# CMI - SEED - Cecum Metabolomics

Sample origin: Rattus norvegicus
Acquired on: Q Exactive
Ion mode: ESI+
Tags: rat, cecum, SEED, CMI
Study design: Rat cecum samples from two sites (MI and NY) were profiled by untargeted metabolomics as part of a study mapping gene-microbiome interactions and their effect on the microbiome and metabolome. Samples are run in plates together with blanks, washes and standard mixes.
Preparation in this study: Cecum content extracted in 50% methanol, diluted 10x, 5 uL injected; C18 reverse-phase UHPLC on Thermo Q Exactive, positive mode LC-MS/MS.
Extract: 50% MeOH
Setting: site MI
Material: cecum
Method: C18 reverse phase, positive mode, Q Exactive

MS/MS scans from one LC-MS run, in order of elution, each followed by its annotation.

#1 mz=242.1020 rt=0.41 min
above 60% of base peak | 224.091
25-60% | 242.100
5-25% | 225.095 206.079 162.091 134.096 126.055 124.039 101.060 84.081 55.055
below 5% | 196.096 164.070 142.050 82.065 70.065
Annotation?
Ion C11H16NO5+, likely [M+H]+ of C11H15NO5; structure open.
Peak formulas, by exact mass: 55.055: C4H7+ | 84.081: C5H10N+ | 101.060: C5H9O2+ | 124.039: C6H6NO2+ | 126.055: C6H8NO2+ | 134.096: C9H12N+ | 142.050: C6H8NO3+ | 162.091: C10H12NO+ (loss of CH4O4) | 164.070: C9H10NO2+ (loss of C2H6O3) | 224.091: C11H14NO4+ (loss of H2O) | 242.100: precursor

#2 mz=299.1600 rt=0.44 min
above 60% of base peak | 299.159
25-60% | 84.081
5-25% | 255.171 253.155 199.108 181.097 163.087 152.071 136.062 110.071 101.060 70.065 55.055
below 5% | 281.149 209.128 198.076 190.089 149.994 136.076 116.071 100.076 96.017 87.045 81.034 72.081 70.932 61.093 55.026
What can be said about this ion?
Ion formula probably C14H23N2O5+.
Peak formulas, by exact mass: 55.055: C4H7+ | 70.065: C4H8N+ | 72.081: C4H10N+ | 81.034: C5H5O+ | 84.081: C5H10N+ | 87.045: C4H7O2+ | 100.076: C5H10NO+ | 101.060: C5H9O2+ | 116.071: C5H10NO2+ | 136.062: C7H8N2O+• | 136.076: C8H10NO+ | 152.071: C8H10NO2+ | 163.087: C9H11N2O+ | 181.097: C9H13N2O2+ | 198.076: C9H12NO4+ | 199.108: C9H15N2O3+ | 209.128: C11H17N2O2+ (loss of C3H6O3) | 253.155: C13H21N2O3+ (loss of CH2O2) | 255.171: C13H23N2O3+ (loss of CO2) | 281.149: C14H21N2O4+ (loss of H2O) | 299.159: precursor

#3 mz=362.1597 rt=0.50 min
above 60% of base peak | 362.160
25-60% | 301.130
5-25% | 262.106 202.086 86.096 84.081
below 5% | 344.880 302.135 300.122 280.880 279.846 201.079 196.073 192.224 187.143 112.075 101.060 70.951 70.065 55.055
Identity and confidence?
Level 4: C19H24NO6+.
Peak formulas, by exact mass: 55.055: C4H7+ | 70.065: C4H8N+ | 84.081: C5H10N+ | 86.096: C5H12N+ | 101.060: C5H9O2+ | 112.075: C6H10NO+ | 201.079: C12H11NO2+• | 202.086: C12H12NO2+ | 262.106: C14H16NO4+ | 300.122: C17H18NO4+ (loss of C2H6O2) | 301.130: C17H19NO4+• | 362.160: precursor
